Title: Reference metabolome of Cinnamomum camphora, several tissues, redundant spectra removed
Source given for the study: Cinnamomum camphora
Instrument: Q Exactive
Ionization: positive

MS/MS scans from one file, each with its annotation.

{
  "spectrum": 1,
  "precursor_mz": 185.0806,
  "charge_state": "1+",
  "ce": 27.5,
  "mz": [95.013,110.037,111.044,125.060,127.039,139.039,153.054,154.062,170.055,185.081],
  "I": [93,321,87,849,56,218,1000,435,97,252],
  "ion": ["C5H3O2+ loss of C4H10O2","C6H6O2+•","C6H7O2+ loss of C3H6O2","C7H9O2+ loss of C2H4O2","C6H7O3+ loss of C3H6O","C7H7O3+ loss of C2H6O","C8H9O3+ loss of CH4O","C8H10O3+•","","precursor"]
}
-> 3,4,5-Trimethoxyphenol, C9H12O4, [M+H]+, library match (level 2). SMILES COc1cc(O)cc(OC)c1OC. Compound class: Benzenoids / Phenols.

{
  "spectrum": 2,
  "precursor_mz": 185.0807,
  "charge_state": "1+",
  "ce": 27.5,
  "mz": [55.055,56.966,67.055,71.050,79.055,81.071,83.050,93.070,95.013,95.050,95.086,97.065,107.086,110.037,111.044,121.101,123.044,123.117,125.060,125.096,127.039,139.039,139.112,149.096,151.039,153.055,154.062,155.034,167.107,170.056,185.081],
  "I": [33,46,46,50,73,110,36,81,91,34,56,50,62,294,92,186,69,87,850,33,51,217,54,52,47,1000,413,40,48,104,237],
  "ion": ["","","C5H7+","","","","C5H7O+","","C5H3O2+ loss of C4H10O2","C6H7O+ loss of C3H6O3","","","","C6H6O2+•","C6H7O2+ loss of C3H6O2","","C7H7O2+ loss of C2H6O2","","C7H9O2+ loss of C2H4O2","","C6H7O3+ loss of C3H6O","C7H7O3+ loss of C2H6O","","","","C8H9O3+ loss of CH4O","C8H10O3+•","C7H7O4+ loss of C2H6","","","precursor"]
}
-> [M+H]+ of C9H12O4. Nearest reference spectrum 3,4,5-Trimethoxyphenol, c1(OC)cc(O)cc(OC)c1OC; the fit is partial, so an isomer is as likely. Class: Phenols.

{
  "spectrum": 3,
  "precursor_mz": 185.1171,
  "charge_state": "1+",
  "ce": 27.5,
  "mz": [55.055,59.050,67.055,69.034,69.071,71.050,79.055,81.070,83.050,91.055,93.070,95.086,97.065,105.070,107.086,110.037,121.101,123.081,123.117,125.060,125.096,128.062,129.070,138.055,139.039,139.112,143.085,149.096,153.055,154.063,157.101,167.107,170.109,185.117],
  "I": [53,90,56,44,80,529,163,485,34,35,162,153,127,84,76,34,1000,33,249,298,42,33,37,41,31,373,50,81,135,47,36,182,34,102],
  "ion": ["C4H7+","C3H7O+","C5H7+","C4H5O+","C5H9+","C4H7O+","C6H7+","C6H9+","","","C7H9+ loss of C3H8O3","C7H11+ loss of C3H6O3","C6H9O+ loss of C4H8O2","C8H9+ loss of C2H8O3","C8H11+ loss of C2H6O3","","C9H13+ loss of CH2O2 + H2O","","C9H15+ loss of CH2O3","C7H9O2+ loss of C3H8O","C8H13O+ loss of C2H4O2","","","","","C9H15O+ loss of CH2O2","","C10H13O+ loss of 2 H2O","","","","C10H15O2+ loss of H2O","","precursor"]
}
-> Ion C10H17O3+, likely [M+H]+ of C10H16O3; structure open.

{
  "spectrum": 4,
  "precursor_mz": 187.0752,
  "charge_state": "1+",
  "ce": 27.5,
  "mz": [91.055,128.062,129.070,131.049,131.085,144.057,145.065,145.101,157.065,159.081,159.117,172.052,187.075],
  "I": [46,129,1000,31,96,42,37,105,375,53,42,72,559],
  "ion": ["C7H7+ loss of C5H4O2","C10H8+•","C10H9+ loss of C2H2O2","","C10H11+ loss of C2O2","","","","C11H9O+ loss of CH2O","C11H11O+ loss of CO","","","precursor"]
}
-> Ion formula C12H11O2+; adduct and structure open.

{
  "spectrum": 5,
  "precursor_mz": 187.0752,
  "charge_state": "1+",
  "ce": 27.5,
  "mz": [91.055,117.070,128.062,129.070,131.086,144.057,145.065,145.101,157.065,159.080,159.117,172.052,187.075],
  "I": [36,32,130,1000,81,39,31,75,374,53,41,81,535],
  "ion": ["","","C10H8+•","C10H9+ loss of C2H2O2","C10H11+ loss of C2O2","","","","C11H9O+ loss of CH2O","C11H11O+ loss of CO","","","precursor"]
}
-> Ion formula C12H11O2+; adduct and structure open.

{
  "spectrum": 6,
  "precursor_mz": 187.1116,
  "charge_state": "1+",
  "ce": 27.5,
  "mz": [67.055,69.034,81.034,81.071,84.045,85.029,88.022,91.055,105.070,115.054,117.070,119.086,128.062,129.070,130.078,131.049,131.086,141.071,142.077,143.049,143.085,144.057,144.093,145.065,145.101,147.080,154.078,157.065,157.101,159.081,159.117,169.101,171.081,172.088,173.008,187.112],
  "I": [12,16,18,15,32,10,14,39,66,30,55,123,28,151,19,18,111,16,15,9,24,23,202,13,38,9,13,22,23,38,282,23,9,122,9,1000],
  "ion": ["C5H7+","C4H5O+","C5H5O+","C6H9+","","","","C7H7+ loss of C6H8O","C8H9+ loss of C5H6O","C9H7+ loss of C4H8O","C9H9+ loss of C4H6O","C9H11+ loss of C4H4O","","C10H9+ loss of C3H6O","","C9H7O+ loss of C4H8","C10H11+ loss of C3H4O","C11H9+ loss of C2H6O","","","C11H11+ loss of C2H4O","","C11H12+•","C10H9O+ loss of C3H6","C11H13+ loss of C2H2O","","","C11H9O+ loss of C2H6","C12H13+ loss of CH2O","C11H11O+ loss of C2H4","C12H15+ loss of CO","C13H13+ loss of H2O","","C12H12O+•","","precursor"]
}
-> Ion formula C13H15O+; adduct and structure open.

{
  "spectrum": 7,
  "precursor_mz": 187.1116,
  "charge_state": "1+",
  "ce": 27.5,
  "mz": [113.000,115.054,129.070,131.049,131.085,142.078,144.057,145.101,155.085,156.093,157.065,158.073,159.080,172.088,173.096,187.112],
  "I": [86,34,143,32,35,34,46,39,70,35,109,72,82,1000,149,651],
  "ion": ["","","C10H9+ loss of C3H6O","","","","","","C12H11+ loss of CH4O","","C11H9O+ loss of C2H6","","C11H11O+ loss of C2H4","C12H12O+•","C12H13O+ loss of CH2","precursor"]
}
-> Ion formula C13H15O+; adduct and structure open.

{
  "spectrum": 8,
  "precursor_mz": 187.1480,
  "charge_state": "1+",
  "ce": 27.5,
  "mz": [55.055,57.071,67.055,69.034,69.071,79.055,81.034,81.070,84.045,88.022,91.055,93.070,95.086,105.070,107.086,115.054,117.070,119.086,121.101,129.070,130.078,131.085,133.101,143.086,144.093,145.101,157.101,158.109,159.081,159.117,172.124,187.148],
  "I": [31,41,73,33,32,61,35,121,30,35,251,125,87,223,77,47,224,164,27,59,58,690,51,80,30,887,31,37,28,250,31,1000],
  "ion": ["","C4H9+","C5H7+","","","C6H7+","","C6H9+","","","C7H7+ loss of C7H12","C7H9+ loss of C7H10","C7H11+ loss of C7H8","C8H9+ loss of C6H10","C8H11+ loss of C6H8","C9H7+ loss of C5H12","C9H9+ loss of C5H10","C9H11+ loss of C5H8","","C10H9+ loss of C4H10","","C10H11+ loss of C4H8","C10H13+ loss of C4H6","C11H11+ loss of C3H8","","C11H13+ loss of C3H6","","","","C12H15+ loss of C2H4","","precursor"]
}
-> Ion formula C14H19+; adduct and structure open.

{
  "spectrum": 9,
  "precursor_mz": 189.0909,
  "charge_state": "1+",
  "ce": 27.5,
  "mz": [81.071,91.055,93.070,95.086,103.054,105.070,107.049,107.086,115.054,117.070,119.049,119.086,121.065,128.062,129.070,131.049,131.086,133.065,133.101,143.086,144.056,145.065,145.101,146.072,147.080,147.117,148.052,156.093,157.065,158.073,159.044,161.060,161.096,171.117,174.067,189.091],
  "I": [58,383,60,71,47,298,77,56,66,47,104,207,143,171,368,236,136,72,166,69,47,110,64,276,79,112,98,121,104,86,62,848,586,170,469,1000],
  "ion": ["C6H9+","C7H7+ loss of C5H6O2","C7H9+ loss of C5H4O2","","C8H7+ loss of C4H6O2","C8H9+ loss of C4H4O2","C7H7O+ loss of C5H6O","C8H11+ loss of C4H2O2","C9H7+ loss of C3H6O2","C9H9+ loss of C3H4O2","C8H7O+ loss of C4H6O","C9H11+ loss of C3H2O2","C8H9O+ loss of C4H4O","C10H8+•","C10H9+ loss of C2H4O2","C9H7O+ loss of C3H6O","C10H11+ loss of C2H2O2","C9H9O+ loss of C3H4O","C10H13+ loss of C2O2","C11H11+ loss of CH2O2","","C10H9O+ loss of C2H4O","C11H13+ loss of CO2","C10H10O+•","C10H11O+ loss of C2H2O","","C9H8O2+•","","C11H9O+ loss of CH4O","C11H10O+•","C10H7O2+ loss of C2H6","C10H9O2+ loss of C2H4","C11H13O+ loss of CO","","C11H10O2+•","precursor"]
}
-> Ion formula C12H13O2+; adduct and structure open.

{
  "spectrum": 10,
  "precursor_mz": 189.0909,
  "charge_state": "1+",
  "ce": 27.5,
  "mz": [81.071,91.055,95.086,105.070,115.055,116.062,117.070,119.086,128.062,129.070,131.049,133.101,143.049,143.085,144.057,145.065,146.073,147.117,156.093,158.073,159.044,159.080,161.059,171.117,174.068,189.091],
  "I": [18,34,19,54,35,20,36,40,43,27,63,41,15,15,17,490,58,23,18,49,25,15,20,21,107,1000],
  "ion": ["","C7H7+ loss of C5H6O2","","C8H9+ loss of C4H4O2","C9H7+ loss of C3H6O2","","C9H9+ loss of C3H4O2","C9H11+ loss of C3H2O2","","C10H9+ loss of C2H4O2","C9H7O+ loss of C3H6O","C10H13+ loss of C2O2","","","","C10H9O+ loss of C2H4O","C10H10O+•","","","C11H10O+•","C10H7O2+ loss of C2H6","","C10H9O2+ loss of C2H4","","C11H10O2+•","precursor"]
}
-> Ion formula C12H13O2+; adduct and structure open.

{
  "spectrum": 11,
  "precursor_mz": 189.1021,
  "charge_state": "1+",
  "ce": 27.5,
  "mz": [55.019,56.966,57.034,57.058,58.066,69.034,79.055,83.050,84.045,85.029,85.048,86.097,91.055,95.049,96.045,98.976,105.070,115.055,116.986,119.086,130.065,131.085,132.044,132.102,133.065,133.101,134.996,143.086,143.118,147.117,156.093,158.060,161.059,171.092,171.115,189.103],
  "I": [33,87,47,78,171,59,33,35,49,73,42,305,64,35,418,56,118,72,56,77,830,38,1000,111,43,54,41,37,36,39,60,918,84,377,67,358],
  "ion": ["","","C3H5O+","","C3H8N+","C4H5O+","","","C4H6NO+","","","","C7H7+ loss of C4H6N2O","","C5H6NO+ loss of C6H7N","","C8H9+ loss of C3H4N2O","C9H7+ loss of C2H6N2O","","C9H11+ loss of C2H2N2O","C9H8N+ loss of C2H5NO","","C8H6NO+ loss of C3H7N","","C9H9O+ loss of C2H4N2","C10H13+ loss of CN2O","","","","","","C10H8NO+ loss of CH5N","","C11H11N2+ loss of H2O","","precursor"]
}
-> Ion C11H13N2O+, likely [M+H]+ of C11H12N2O; structure open.

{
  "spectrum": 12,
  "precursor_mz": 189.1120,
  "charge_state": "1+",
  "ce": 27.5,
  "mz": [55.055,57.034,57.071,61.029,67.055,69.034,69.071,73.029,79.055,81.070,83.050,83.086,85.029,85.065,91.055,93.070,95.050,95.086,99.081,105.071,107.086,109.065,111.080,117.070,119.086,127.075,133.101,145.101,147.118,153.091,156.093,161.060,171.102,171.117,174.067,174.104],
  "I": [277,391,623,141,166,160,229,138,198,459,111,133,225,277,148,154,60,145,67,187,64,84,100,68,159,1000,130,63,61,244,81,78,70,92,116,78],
  "ion": ["C4H7+","C3H5O+","C4H9+","C2H5O2+","C5H7+","C4H5O+","C5H9+","C3H5O2+","C6H7+","C6H9+","C5H7O+","C6H11+","C4H5O2+","C5H9O+","C7H7+ loss of C2H10O4","C7H9+ loss of C2H8O4","C6H7O+ loss of C3H10O3","C7H11+ loss of C2H6O4","C6H11O+ loss of C3H6O3","C8H9+ loss of CH8O4","C8H11+ loss of CH6O4","C7H9O+ loss of C2H8O3","C7H11O+ loss of C2H6O3","C9H9+ loss of H8O4","","C7H11O2+ loss of C2H6O2","","","","C9H13O2+ loss of 2 H2O","","","C9H15O3+ loss of H2O","","",""]
}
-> Ion formula C9H17O4+; adduct and structure open.

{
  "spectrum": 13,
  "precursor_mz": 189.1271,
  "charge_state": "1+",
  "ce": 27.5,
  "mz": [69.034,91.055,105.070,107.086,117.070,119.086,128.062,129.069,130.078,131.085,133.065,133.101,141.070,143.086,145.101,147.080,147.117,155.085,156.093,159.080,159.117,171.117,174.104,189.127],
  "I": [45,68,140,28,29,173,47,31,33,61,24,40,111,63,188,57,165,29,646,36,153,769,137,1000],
  "ion": ["C4H5O+","C7H7+ loss of C6H10O","C8H9+ loss of C5H8O","","","C9H11+ loss of C4H6O","","C10H9+ loss of C3H8O","","C10H11+ loss of C3H6O","","C10H13+ loss of C3H4O","C11H9+ loss of C2H8O","C11H11+ loss of C2H6O","C11H13+ loss of C2H4O","C10H11O+ loss of C3H6","C11H15+ loss of C2H2O","","C12H12+•","C11H11O+ loss of C2H6","C12H15+ loss of CH2O","C13H15+ loss of H2O","C12H14O+•","precursor"]
}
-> Ion formula C13H17O+; adduct and structure open.

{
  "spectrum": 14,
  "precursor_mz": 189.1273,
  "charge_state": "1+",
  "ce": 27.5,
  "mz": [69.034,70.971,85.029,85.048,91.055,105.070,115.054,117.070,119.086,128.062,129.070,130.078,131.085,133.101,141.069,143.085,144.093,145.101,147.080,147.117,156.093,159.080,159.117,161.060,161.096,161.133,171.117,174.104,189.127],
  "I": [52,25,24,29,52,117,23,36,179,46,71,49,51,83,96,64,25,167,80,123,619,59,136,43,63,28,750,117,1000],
  "ion": ["C4H5O+","","","","C7H7+ loss of C6H10O","C8H9+ loss of C5H8O","","C9H9+ loss of C4H8O","C9H11+ loss of C4H6O","","C10H9+ loss of C3H8O","","C10H11+ loss of C3H6O","C10H13+ loss of C3H4O","C11H9+ loss of C2H8O","C11H11+ loss of C2H6O","","C11H13+ loss of C2H4O","C10H11O+ loss of C3H6","C11H15+ loss of C2H2O","C12H12+•","C11H11O+ loss of C2H6","C12H15+ loss of CH2O","","C11H13O+ loss of C2H4","","C13H15+ loss of H2O","C12H14O+•","precursor"]
}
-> Ion formula C13H17O+; adduct and structure open.

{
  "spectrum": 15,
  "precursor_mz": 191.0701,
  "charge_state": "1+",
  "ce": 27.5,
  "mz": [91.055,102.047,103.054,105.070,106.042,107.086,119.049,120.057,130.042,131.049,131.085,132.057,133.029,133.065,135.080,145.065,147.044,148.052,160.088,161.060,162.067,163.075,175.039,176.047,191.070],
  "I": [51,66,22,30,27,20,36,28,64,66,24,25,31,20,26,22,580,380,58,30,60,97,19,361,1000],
  "ion": ["C7H7+","C8H6+•","","C8H9+ loss of C3H2O3","","","C8H7O+ loss of C3H4O2","","C9H6O+•","C9H7O+ loss of C2H4O2","","","C8H5O2+ loss of C3H6O","","C9H11O+ loss of C2O2","","C9H7O2+ loss of C2H4O","C9H8O2+•","","C10H9O2+ loss of CH2O","C10H10O2+•","C10H11O2+ loss of CO","","C10H8O3+•","precursor"]
}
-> Ion formula C11H11O3+; adduct and structure open.

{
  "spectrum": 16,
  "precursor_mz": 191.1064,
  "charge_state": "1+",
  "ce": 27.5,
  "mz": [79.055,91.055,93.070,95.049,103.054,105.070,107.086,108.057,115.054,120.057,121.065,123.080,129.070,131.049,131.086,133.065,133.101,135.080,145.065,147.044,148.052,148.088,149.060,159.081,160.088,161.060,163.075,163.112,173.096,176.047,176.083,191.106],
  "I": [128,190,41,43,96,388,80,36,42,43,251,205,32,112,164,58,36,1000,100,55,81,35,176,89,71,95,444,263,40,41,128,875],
  "ion": ["C6H7+","C7H7+","C7H9+ loss of C5H6O2","C6H7O+ loss of C6H8O","C8H7+ loss of C4H8O2","C8H9+ loss of C4H6O2","C8H11+ loss of C4H4O2","","C9H7+ loss of C3H8O2","","C8H9O+ loss of C4H6O","C8H11O+ loss of C4H4O","","C9H7O+ loss of C3H8O","C10H11+ loss of C2H4O2","C9H9O+ loss of C3H6O","","C9H11O+ loss of C3H4O","C10H9O+ loss of C2H6O","C9H7O2+ loss of C3H8","","","C9H9O2+ loss of C3H6","C11H11O+ loss of CH4O","","C10H9O2+ loss of C2H6","C10H11O2+ loss of C2H4","C11H15O+ loss of CO","C12H13O+ loss of H2O","","C11H12O2+•","precursor"]
}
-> Ion formula C12H15O2+; adduct and structure open.

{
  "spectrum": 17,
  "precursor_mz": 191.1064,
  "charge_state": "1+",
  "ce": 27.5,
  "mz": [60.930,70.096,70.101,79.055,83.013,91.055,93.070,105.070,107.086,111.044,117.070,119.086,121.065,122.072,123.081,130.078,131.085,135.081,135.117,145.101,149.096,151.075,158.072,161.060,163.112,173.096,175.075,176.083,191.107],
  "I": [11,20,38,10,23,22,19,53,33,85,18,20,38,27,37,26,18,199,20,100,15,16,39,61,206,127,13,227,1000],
  "ion": ["","","","C6H7+","C4H3O2+","C7H7+","C7H9+ loss of C5H6O2","C8H9+ loss of C4H6O2","C8H11+ loss of C4H4O2","C6H7O2+ loss of C6H8","C9H9+ loss of C3H6O2","C9H11+ loss of C3H4O2","C8H9O+ loss of C4H6O","C8H10O+•","C8H11O+ loss of C4H4O","C10H10+•","C10H11+ loss of C2H4O2","C9H11O+ loss of C3H4O","C10H15+ loss of C2O2","C11H13+ loss of CH2O2","C10H13O+ loss of C2H2O","C9H11O2+ loss of C3H4","C11H10O+•","C10H9O2+ loss of C2H6","C11H15O+ loss of CO","C12H13O+ loss of H2O","C11H11O2+ loss of CH4","C11H12O2+•","precursor"]
}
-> Ion formula C12H15O2+; adduct and structure open.

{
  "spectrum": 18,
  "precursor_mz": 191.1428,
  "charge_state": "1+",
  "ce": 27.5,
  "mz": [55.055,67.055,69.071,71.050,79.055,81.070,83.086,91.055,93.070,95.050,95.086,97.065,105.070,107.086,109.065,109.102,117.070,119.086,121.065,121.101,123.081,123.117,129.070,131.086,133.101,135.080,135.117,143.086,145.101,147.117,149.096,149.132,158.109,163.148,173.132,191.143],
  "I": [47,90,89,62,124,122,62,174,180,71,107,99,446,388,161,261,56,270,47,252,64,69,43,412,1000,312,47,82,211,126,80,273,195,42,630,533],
  "ion": ["C4H7+","C5H7+","C5H9+","C4H7O+","C6H7+","C6H9+","C6H11+","C7H7+","C7H9+ loss of C6H10O","C6H7O+ loss of C7H12","C7H11+ loss of C6H8O","C6H9O+ loss of C7H10","C8H9+ loss of C5H10O","C8H11+ loss of C5H8O","C7H9O+ loss of C6H10","C8H13+ loss of C5H6O","C9H9+ loss of C4H10O","C9H11+ loss of C4H8O","C8H9O+ loss of C5H10","C9H13+ loss of C4H6O","C8H11O+ loss of C5H8","","C10H9+ loss of C3H10O","C10H11+ loss of C3H8O","C10H13+ loss of C3H6O","C9H11O+ loss of C4H8","C10H15+ loss of C3H4O","C11H11+ loss of C2H8O","C11H13+ loss of C2H6O","C11H15+ loss of C2H4O","C10H13O+ loss of C3H6","C11H17+ loss of C2H2O","C12H14+•","C12H19+ loss of CO","C13H17+ loss of H2O","precursor"]
}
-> Level 3: related to the [M+H-2H2O]+ ion of Dihydrojasmonic Acid, CCCCCC1C(=O)CCC1CC(=O)O, with +CH2 (+14.0157 Da). Ion formula C13H19O+. Likely change: one more CH2 (methylated form or homolog). Treat the relationship as a lead only.
